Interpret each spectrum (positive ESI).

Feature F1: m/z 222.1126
58.066 (28) [C3H8N+ (C9H8O3 lost)] 73.029 (13) [C3H5O2+ (C9H11NO lost)] 84.081 (4) 89.060 (5) 90.977 (9) 91.054 (10) [C7H7+ (C5H9NO3 lost)] 119.049 (25) [C8H7O+ (C4H9NO2 lost)] 119.073 (3) 120.081 (7) [C8H10N+ (C4H6O3 lost)] 135.044 (9) [C8H7O2+ (C4H9NO lost)] 149.023 (5) [C8H5O3+ (C4H11N lost)] 158.096 (18) [C11H12N+ (CH2O2 + H2O lost)] 163.039 (8) [C9H7O3+ (C3H9N lost)] 176.107 (100) [C11H14NO+ (CH2O2 lost)] 177.111 (13) 178.123 (25) [C11H16NO+ (CO2 lost)] 199.996 (3) 222.113 (65) [C12H16NO3+ (precursor)]
Identity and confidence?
Ion C12H16NO3+, likely [M+H]+ of C12H15NO3; structure open. (p = 0.89). Observed at 0.7 min.

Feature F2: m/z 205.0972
118.065 (6) [C8H8N+ (C3H5NO2 lost)] 132.081 (4) [C9H10N+ (C2H3NO2 lost)] 144.081 (11) [C10H10N+ (CH3NO2 lost)] 146.060 (68) [C9H8NO+ (C2H5NO lost)] 147.064 (8) 159.092 (7) [C10H11N2+ (CH2O2 lost)] 170.060 (3) [C11H8NO+ (H2O + NH3 lost)] 188.071 (100) [C11H10NO2+ (NH3 lost)] 189.074 (14)
Annotation?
[M+H]+, C11H12N2O2, [nH]1cc(CC(N)C(=O)O)c2ccccc12, Tryptophan [level 2] The spectrum does not separate it from O=C(O)CNCc1c[nH]c2ccccc12. Observed at 1.0 min.

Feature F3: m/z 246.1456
69.070 (21) [C5H9+ (C5H11N3O4 lost)] 84.081 (12) [C5H10N+ (C5H10N2O4 lost)] 86.097 (56) [C5H12N+ (C5H8N2O4 lost)] 87.055 (58) [C3H7N2O+ (C7H13NO3 lost)] 104.053 (18) 110.024 (21) [C5H4NO2+ (C5H16N2O2 lost)] 116.071 (27) [C5H10NO2+ (C5H10N2O2 lost)] 132.102 (28) [C6H14NO2+ (C4H6N2O2 lost)] 141.102 (68) [C7H13N2O+ (C3H7NO3 lost)] 143.118 (11) [C7H15N2O+ (C3H5NO3 lost)] 166.086 (100) [C9H12NO2+ (CH8N2O2 lost)] 183.113 (16) [C9H15N2O2+ (CH5NO2 lost)] 187.108 (66) [C8H15N2O3+ (C2H5NO lost)] 200.141 (26) 211.108 (11) [C10H15N2O3+ (H2O + NH3 lost)] 212.092 (93) 213.095 (12) 229.118 (46) [C10H17N2O4+ (NH3 lost)]
Which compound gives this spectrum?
Ion C10H20N3O4+, likely [M+H]+ of C10H19N3O4; structure open. (p = 0.97). Observed at 0.6 min.
Structure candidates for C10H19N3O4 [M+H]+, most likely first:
- Asparaginyl-Isoleucine, CCC(C)C(NC(=O)C(N)CC(N)=O)C(=O)O: 0.18
- Asn-Leu, CC(C)CC(NC(=O)C(N)CC(N)=O)C(=O)O: 0.04
- other: 0.78

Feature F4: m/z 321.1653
70.066 (7) [C4H8N+] 84.081 (6) [C5H10N+] 85.040 (10) [C3H5N2O+] 86.097 (21) [C5H12N+] 108.045 (21) [C6H6NO+] 116.071 (8) [C5H10NO2+] 126.055 (8) [C6H8NO2+ (C7H17NO5 lost)] 132.102 (10) [C6H14NO2+ (C7H11NO5 lost)] 143.118 (10) [C7H15N2O+ (C6H10O6 lost)] 144.066 (6) [C6H10NO3+ (C7H15NO4 lost)] 153.065 (8) [C7H9N2O2+ (C6H16O5 lost)] 189.123 (12) [C8H17N2O3+ (C5H8O4 lost)] 221.129 (65) [C12H17N2O2+ (CH8O5 lost)] 222.132 (10) 230.079 (7) 267.134 (100) [C13H19N2O4+ (3 H2O lost)] 268.137 (16) 285.143 (8) [C13H21N2O5+ (2 H2O lost)]
Annotation?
Ion C13H25N2O7+, likely [M+H]+ of C13H24N2O7; structure open. (p = 0.94). Observed at 0.7 min.

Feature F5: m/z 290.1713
60.045 (11) [C2H6NO+] 70.066 (6) [C4H8N+] 72.081 (18) [C4H10N+] 74.060 (14) [C3H8NO+] 84.081 (11) [C5H10N+] 86.060 (16) [C4H8NO+] 86.097 (48) [C5H12N+] 87.056 (6) [C3H7N2O+] 90.977 (6) 105.070 (18) [C8H9+ (C4H15N3O5 lost)] 113.071 (16) [C5H9N2O+ (C7H15NO4 lost)] 120.081 (8) [C8H10N+ (C4H14N2O5 lost)] 131.082 (100) [C5H11N2O2+ (C7H13NO3 lost)] 132.102 (40) [C6H14NO2+ (C6H10N2O3 lost)] 141.066 (4) 159.077 (55) [C6H11N2O3+ (C6H13NO2 lost)] 248.901 (6) 272.161 (9) [C12H22N3O4+ (H2O lost)]
Annotation?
Ion C12H24N3O5+, likely [M+H]+ of C12H23N3O5; structure open. (p = 0.97). Observed at 0.8 min.
Structure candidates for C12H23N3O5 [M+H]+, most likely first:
- Gly-Thr-Leu, CC(C)CC(NC(=O)C(NC(=O)CN)C(C)O)C(=O)O: 0.15
- Gly-Thr-Ile, CCC(C)C(NC(=O)C(NC(=O)CN)C(C)O)C(=O)O: 0.03
- other: 0.82

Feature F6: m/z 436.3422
70.066 (9) [C4H8N+] 71.086 (14) [C5H11+] 72.081 (12) [C4H10N+] 84.081 (11) [C5H10N+] 85.040 (7) 86.096 (30) [C5H12N+] 108.044 (9) [C6H6NO+] 123.133 (7) 136.062 (24) 149.023 (100) [C8H5O3+] 167.034 (12) [C8H7O4+] 203.103 (8) 205.061 (8) 223.071 (27) 250.751 (8) 251.067 (12) 276.931 (8) 414.972 (8)
Identity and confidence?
Composition C26H46NO4+; not identified further. (p = 0.90). Observed at 0.9 min.
Structure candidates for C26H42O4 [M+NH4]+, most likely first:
- Dinonyl phthalate, CCCCCCCCCOC(=O)c1ccccc1C(=O)OCCCCCCCCC: 0.10
- Octyl decyl phthalate, CCCCCCCCCCOC(=O)c1ccccc1C(=O)OCCCCCCCC: 0.04
- 2-octadecoxycarbonylbenzoic acid, CCCCCCCCCCCCCCCCCCOC(=O)c1ccccc1C(=O)O: 0.04
- other: 0.82

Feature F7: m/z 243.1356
72.081 (5) [C4H10N+ (C7H9NO4 lost)] 84.045 (29) [C4H6NO+ (C7H13NO3 lost)] 84.081 (18) [C5H10N+ (C6H9NO4 lost)] 85.028 (5) [C4H5O2+ (C7H14N2O2 lost)] 86.097 (58) [C5H12N+ (C6H7NO4 lost)] 129.102 (11) [C6H13N2O+ (C5H6O3 lost)] 132.102 (29) [C6H14NO2+ (C5H5NO2 lost)] 141.102 (10) [C7H13N2O+ (C4H6O3 lost)] 152.071 (23) [C8H10NO2+ (C3H9NO2 lost)] 165.091 (12) [C10H13O2+ (CH6N2O2 lost)] 180.066 (100) [C9H10NO3+ (C2H9NO lost)] 197.129 (26) [C10H17N2O2+ (CH2O2 lost)] 197.165 (14) 198.076 (16) [C9H12NO4+ (C2H7N lost)] 207.101 (5) 225.160 (64) 226.071 (15) 226.163 (10)
Identity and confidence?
Composition C11H19N2O4+; not identified further. (p = 0.99). Observed at 0.7 min.

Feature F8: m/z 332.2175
72.081 (44) [C4H10N+] 84.081 (8) [C5H10N+] 86.097 (100) [C5H12N+] 87.100 (4) 105.070 (6) [C8H9+] 110.060 (7) [C6H8NO+] 141.102 (5) [C7H13N2O+ (C8H17NO4 lost)] 149.060 (47) [C9H9O2+ (C6H21N3O3 lost)] 150.063 (5) 152.071 (8) [C8H10NO2+ (C7H20N2O3 lost)] 169.097 (6) [C8H13N2O2+ (C7H17NO3 lost)] 185.165 (31) [C10H21N2O+ (C5H9NO4 lost)] 186.124 (20) [C8H16N3O2+ (C7H14O3 lost)] 199.180 (15) [C11H23N2O+ (C4H7NO4 lost)] 213.160 (12) [C11H21N2O2+ (C4H9NO3 lost)] 214.119 (6) [C9H16N3O3+ (C6H14O2 lost)] 215.139 (4) [C10H19N2O3+ (C5H11NO2 lost)] 227.176 (6) [C12H23N2O2+ (C3H7NO3 lost)]
Best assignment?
Ion C15H30N3O5+, likely [M+H]+ of C15H29N3O5; structure open. (p = 0.96). Observed at 1.0 min.

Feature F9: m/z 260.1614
83.061 (30) [C4H7N2+ (C7H15NO4 lost)] 84.045 (34) [C4H6NO+ (C7H16N2O3 lost)] 84.081 (10) [C5H10N+ (C6H12N2O4 lost)] 86.097 (100) [C5H12N+ (C6H10N2O4 lost)] 101.071 (7) [C4H9N2O+ (C7H13NO3 lost)] 129.066 (20) [C5H9N2O2+ (C6H13NO2 lost)] 132.102 (29) [C6H14NO2+ (C5H8N2O2 lost)] 143.118 (28) [C7H15N2O+ (C4H7NO3 lost)] 145.073 (7) 157.134 (36) [C8H17N2O+ (C3H5NO3 lost)] 185.129 (8) [C9H17N2O2+ (C2H5NO2 lost)] 196.145 (17) [C10H18N3O+ (CH2O2 + H2O lost)] 197.129 (65) [C10H17N2O2+ (CH5NO2 lost)] 198.132 (8) 214.143 (19) 242.151 (87) [C11H20N3O3+ (H2O lost)] 243.135 (34) [C11H19N2O4+ (NH3 lost)] 243.155 (10)
What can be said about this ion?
Ion C11H22N3O4+, likely [M+H]+ of C11H21N3O4; structure open. Likely class: Carboxylic acids and derivatives. (p = 0.98). Observed at 0.6 min.
Structure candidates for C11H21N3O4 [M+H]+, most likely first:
- Gln-Ile, CCC(C)C(NC(=O)C(N)CCC(N)=O)C(=O)O: 0.10
- Gln-Leu, CC(C)CC(NC(=O)C(N)CCC(N)=O)C(=O)O: 0.06
- other: 0.84

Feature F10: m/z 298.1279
91.054 (13) [C7H7+] 120.081 (45) [C8H10N+ (C6H10O6 lost)] 130.065 (9) [C9H8N+ (C5H12O6 lost)] 131.058 (21) 132.081 (31) [C9H10N+ (C5H10O6 lost)] 144.081 (12) [C10H10N+ (C4H10O6 lost)] 156.081 (11) [C11H10N+ (C3H10O6 lost)] 166.086 (11) [C9H12NO2+ (C5H8O4 lost)] 178.086 (11) [C10H12NO2+ (C4H8O4 lost)] 198.091 (12) [C13H12NO+ (CH8O5 lost)] 216.102 (15) [C13H14NO2+ (CH6O4 lost)] 234.113 (94) [C13H16NO3+ (CH2O2 + H2O lost)] 235.116 (14) 252.123 (13) [C13H18NO4+ (CH2O2 lost)] 262.107 (63) [C14H16NO4+ (2 H2O lost)] 263.111 (12) 280.118 (100) [C14H18NO5+ (H2O lost)] 281.121 (19)
Annotation?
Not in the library, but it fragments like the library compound (O=CC(NC(Cc1ccccc1)C(=O)O)C(O)C(O)C(O)CO) offset by -30.0106 = -CH2O. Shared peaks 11, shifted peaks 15. Ion C14H20NO6+, neutral C14H19NO6. The scaffold is a hypothesis. Observed at 0.6 min.

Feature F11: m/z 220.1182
60.045 (7) 69.070 (3) [C5H9+ (C4H9NO5 lost)] 72.045 (8) [C3H6NO+ (C6H12O4 lost)] 85.065 (7) [C5H9O+ (C4H9NO4 lost)] 86.097 (6) [C5H12N+ (C4H6O5 lost)] 90.055 (100) [C3H8NO2+ (C6H10O3 lost)] 91.058 (3) 95.049 (3) [C6H7O+ (C3H11NO4 lost)] 98.024 (7) [C4H4NO2+ (C5H14O3 lost)] 103.075 (8) [C5H11O2+ (C4H7NO3 lost)] 116.034 (15) [C4H6NO3+ (C5H12O2 lost)] 124.076 (11) [C7H10NO+ (C2H8O4 lost)] 132.102 (6) 142.086 (6) [C7H12NO2+ (C2H6O3 lost)] 184.097 (23) [C9H14NO3+ (2 H2O lost)] 202.107 (32) [C9H16NO4+ (H2O lost)] 203.111 (4) 220.118 (37) [C9H18NO5+ (precursor)]
Annotation?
Neutral formula C9H17NO5 ([M+H]+); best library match pantothenic acid, SMILES CC(C)(CO)C(O)C(=O)NCCC(=O)O. Observed at 0.6 min.

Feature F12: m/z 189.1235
75.056 (5) [C2H7N2O+ (C6H10O2 lost)] 86.097 (100) [C5H12N+ (C3H5NO3 lost)] 87.100 (6) 132.102 (70) [C6H14NO2+ (C2H3NO lost)] 133.106 (5) 143.118 (54) [C7H15N2O+ (CH2O2 lost)] 144.122 (5) 189.124 (4) [C8H17N2O3+ (precursor)]
Identity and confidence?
Ion C8H17N2O3+, likely [M+H]+ of C8H16N2O3; structure open. (p = 0.97). Observed at 0.6 min.
Structure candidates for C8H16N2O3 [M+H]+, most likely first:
- Gly-Ile, CCC(C)C(NC(=O)CN)C(=O)O: 0.15
- Gly-Leu, CC(C)CC(NC(=O)CN)C(=O)O: 0.12
- other: 0.73

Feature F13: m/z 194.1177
58.066 (15) [C3H8N+ (C8H8O2 lost)] 70.066 (5) [C4H8N+ (C7H8O2 lost)] 86.097 (2) [C5H12N+ (C6H4O2 lost)] 87.044 (3) [C4H7O2+ (C7H9N lost)] 89.060 (42) 107.049 (3) [C7H7O+ (C4H9NO lost)] 107.070 (3) 125.071 (9) 133.086 (11) 135.044 (43) [C8H7O2+ (C3H9N lost)] 136.047 (3) 145.028 (3) 148.112 (14) [C10H14N+ (CH2O2 lost)] 149.012 (2) 149.060 (2) [C9H9O2+ (C2H7N lost)] 170.973 (5) 177.055 (6) 194.118 (100) [C11H16NO2+ (precursor)]
What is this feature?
Composition C11H16NO2+; not identified further. (p = 0.93). Observed at 0.9 min.
Structure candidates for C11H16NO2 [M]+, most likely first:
- (4-carboxyphenyl)methyl-trimethylazanium, C[N+](C)(C)Cc1ccc(C(=O)O)cc1: 0.10
- other: 0.90

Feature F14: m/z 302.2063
70.065 (5) [C4H8N+] 72.081 (47) [C4H10N+] 84.081 (12) [C5H10N+] 86.097 (100) [C5H12N+] 87.100 (4) 102.091 (30) [C5H12NO+] 108.044 (4) 116.071 (13) [C5H10NO2+ (C9H18N2O2 lost)] 123.117 (9) [C9H15+ (C5H13N3O4 lost)] 159.113 (5) [C7H15N2O2+ (C7H13NO2 lost)] 185.165 (71) [C10H21N2O+ (C4H7NO3 lost)] 186.169 (8) 189.123 (5) [C8H17N2O3+ (C6H11NO lost)] 203.139 (6) [C9H19N2O3+ (C5H9NO lost)] 213.160 (20) [C11H21N2O2+ (C3H7NO2 lost)] 221.129 (5) [C12H17N2O2+ (C2H11NO2 lost)] 257.131 (5) 267.135 (9)
Annotation?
Ion C14H28N3O4+, likely [M+H]+ of C14H27N3O4; structure open. Likely class: Polypeptides. (p = 0.97). Observed at 0.8 min.
Structure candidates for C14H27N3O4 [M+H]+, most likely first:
- Ile-Val-Ala, CCC(C)C(N)C(=O)NC(C(=O)NC(C)C(=O)O)C(C)C: 0.06
- Val-Ile-Ala, CCC(C)C(NC(=O)C(N)C(C)C)C(=O)NC(C)C(=O)O: 0.04
- other: 0.90

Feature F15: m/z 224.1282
58.066 (14) [C3H8N+ (C9H10O3 lost)] 73.029 (12) [C3H5O2+ (C9H13NO lost)] 80.050 (9) [C5H6N+ (C7H12O3 lost)] 84.081 (35) [C5H10N+ (C7H8O3 lost)] 86.097 (15) [C5H12N+ (C7H6O3 lost)] 93.070 (28) [C7H9+ (C5H9NO3 lost)] 120.081 (18) [C8H10N+ (C4H8O3 lost)] 121.065 (21) [C8H9O+ (C4H9NO2 lost)] 132.081 (16) [C9H10N+ (C3H8O3 lost)] 134.097 (19) [C9H12N+ (C3H6O3 lost)] 136.112 (16) [C9H14N+ (C3H4O3 lost)] 155.975 (9) 165.055 (36) [C9H9O3+ (C3H9N lost)] 178.086 (38) [C10H12NO2+ (C2H6O lost)] 179.117 (14) 180.102 (15) [C10H14NO2+ (C2H4O lost)] 197.129 (10) 224.128 (100) [C12H18NO3+ (precursor)]
What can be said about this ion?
Composition C12H18NO3+; not identified further. (p = 0.98). Observed at 0.6 min.

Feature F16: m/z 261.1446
84.045 (40) [C4H6NO+ (C7H15NO4 lost)] 84.081 (3) 86.097 (100) [C5H12N+ (C6H9NO5 lost)] 87.100 (5) 101.071 (43) [C4H9N2O+ (C7H12O4 lost)] 102.055 (12) [C4H8NO2+ (C7H13NO3 lost)] 129.066 (25) [C5H9N2O2+ (C6H12O3 lost)] 132.102 (97) [C6H14NO2+ (C5H7NO3 lost)] 133.105 (7) 141.066 (6) [C6H9N2O2+ (C5H12O3 lost)] 143.118 (4) 197.129 (64) [C10H17N2O2+ (CH2O2 + H2O lost)] 198.132 (7) 203.138 (4) 214.143 (2) 225.124 (6) [C11H17N2O3+ (2 H2O lost)] 243.134 (46) [C11H19N2O4+ (H2O lost)] 244.137 (8)
Identity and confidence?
Ion C11H21N2O5+, likely [M+H]+ of C11H20N2O5; structure open. Likely class: Carboxylic acids and derivatives. (p = 0.97). Observed at 0.7 min.
Structure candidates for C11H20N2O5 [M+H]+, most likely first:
- glutamylisoleucine, CCC(C)C(NC(=O)C(N)CCC(=O)O)C(=O)O: 0.43
- Glu-Leu, CC(C)CC(NC(=O)C(N)CCC(=O)O)C(=O)O: 0.03
- gamma-Glu-Ile, CCC(C)C(NC(=O)CCC(N)C(=O)O)C(=O)O: 0.03
- other: 0.51

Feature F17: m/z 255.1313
70.065 (22) [C4H8N+ (C6H12NNaO4 lost)] 84.081 (34) [C5H10N+ (C5H10NNaO4 lost)] 85.065 (11) [C5H9O+ (C5H11N2NaO3 lost)] 86.096 (10) [C5H12N+ (C5H8NNaO4 lost)] 87.044 (14) [C4H7O2+ (C6H13N2NaO2 lost)] 89.060 (45) [C4H9O2+ (C6H11N2NaO2 lost)] 126.055 (31) [C6H8NO2+ (C4H12NNaO2 lost)] 133.086 (36) [C6H13O3+ (C4H7N2NaO lost)] 142.048 (35) [C4H9NNaO3+ (C6H11NO lost)] 195.112 (15) [C10H15N2O2+ (H5NaO2 lost)] 204.933 (11) 210.112 (43) 211.105 (22) [C8H16N2NaO3+ (C2H4O lost)] 213.922 (10) 232.928 (21) 239.150 (33) 250.938 (13) 255.132 (100) [C10H20N2NaO4+ (precursor)]
What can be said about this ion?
Ion C10H20N2NaO4+, likely [M+Na]+ of C10H20N2O4; structure open. (p = 0.93). Observed at 0.7 min.

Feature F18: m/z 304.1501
70.066 (5) [C4H8N+] 81.034 (5) [C5H5O+] 84.081 (15) [C5H10N+] 86.097 (100) [C5H12N+] 87.100 (6) 88.039 (7) [C3H6NO2+] 101.071 (20) [C4H9N2O+] 127.050 (80) [C5H7N2O2+ (C7H15NO4 lost)] 130.087 (5) [C6H12NO2+ (C6H10N2O4 lost)] 132.102 (76) [C6H14NO2+ (C6H8N2O4 lost)] 145.061 (24) [C5H9N2O3+ (C7H13NO3 lost)] 172.039 (17) [C10H6NO2+ (C2H16N2O4 lost)] 173.056 (31) [C6H9N2O4+ (C6H13NO2 lost)] 187.144 (7) [C9H19N2O2+ (C3H3NO4 lost)] 190.050 (6) [C10H8NO3+ (C2H14N2O3 lost)] 215.139 (7) [C10H19N2O3+ (C2H3NO3 lost)] 240.134 (5) [C11H18N3O3+ (CH2O2 + H2O lost)] 247.129 (6) [C10H19N2O5+ (C2H3NO lost)]
Annotation?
Ion C12H22N3O6+, likely [M+H]+ of C12H21N3O6; structure open. (p = 0.97). Observed at 0.7 min.
Structure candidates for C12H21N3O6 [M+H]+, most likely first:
- Gly-Asp-Leu, CC(C)CC(NC(=O)C(CC(=O)O)NC(=O)CN)C(=O)O: 0.11
- Gly-Asp-Ile, CCC(C)C(NC(=O)C(CC(=O)O)NC(=O)CN)C(=O)O: 0.11
- other: 0.78

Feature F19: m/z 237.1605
55.055 (2) 58.066 (2) 70.065 (3) 72.081 (68) [C4H10N+ (C9H11NO2 lost)] 84.081 (8) [C5H10N+ (C8H11NO2 lost)] 86.097 (7) [C5H12N+ (C8H9NO2 lost)] 87.044 (6) [C4H7O2+ (C9H14N2 lost)] 121.065 (11) [C8H9O+ (C5H12N2O lost)] 129.102 (6) [C6H13N2O+ (C7H8O lost)] 132.048 (3) 149.060 (36) [C9H9O2+ (C4H12N2 lost)] 150.063 (5) 169.932 (2) 178.073 (23) 213.923 (9) 220.134 (100) [C13H18NO2+ (NH3 lost)] 221.137 (12) 237.160 (64) [C13H21N2O2+ (precursor)]
Annotation?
Ion C13H21N2O2+, likely [M+H]+ of C13H20N2O2; structure open. (p = 0.96). Observed at 0.9 min.
Structure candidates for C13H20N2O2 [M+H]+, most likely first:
- N-(4-aminobutyl)-3-(4-hydroxyphenyl)propanimidic acid, NCCCCNC(=O)CCc1ccc(O)cc1: 0.25
- NCCCCNC(=O)CCc1cccc(O)c1 (in silico): 0.10
- N-(4-aminobutyl)-3-(2-hydroxyphenyl)propanamide, NCCCCNC(=O)CCc1ccccc1O: 0.08
- other: 0.57

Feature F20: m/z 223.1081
58.066 (19) [C3H8N+ (C8H7NO3 lost)] 60.081 (5) [C3H10N+ (C8H5NO3 lost)] 73.029 (7) 91.054 (6) [C7H7+ benzyl/tropylium] 93.070 (15) [C7H9+ (C4H6N2O3 lost)] 119.049 (12) [C8H7O+ (C3H8N2O2 lost)] 120.081 (100) [C8H10N+ phenylalanine immonium] 121.065 (10) [C8H9O+ (C3H6N2O2 lost)] 121.084 (10) 146.064 (15) 155.975 (5) 165.055 (19) [C9H9O3+ (C2H6N2 lost)] 166.086 (64) [C9H12NO2+ (C2H3NO lost)] 167.090 (7) 177.102 (23) [C10H13N2O+ (CH2O2 lost)] 178.123 (11) 200.972 (5) 223.112 (7)
Best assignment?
Putatively Glycyl-L-phenylalanine (C11H14N2O3, [M+H]+): O=C(O)C(Cc1ccccc1)NC(=O)CN. Observed at 0.9 min.

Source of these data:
Source: Mus musculus
Mass spectrometer: Q Exactive
Preparation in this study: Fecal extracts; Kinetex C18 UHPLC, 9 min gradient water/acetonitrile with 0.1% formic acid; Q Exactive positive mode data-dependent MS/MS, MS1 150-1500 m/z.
Method: C18 UHPLC, Q Exactive, positive mode
Material: feces
Strain: C57BL/6N
Dataset: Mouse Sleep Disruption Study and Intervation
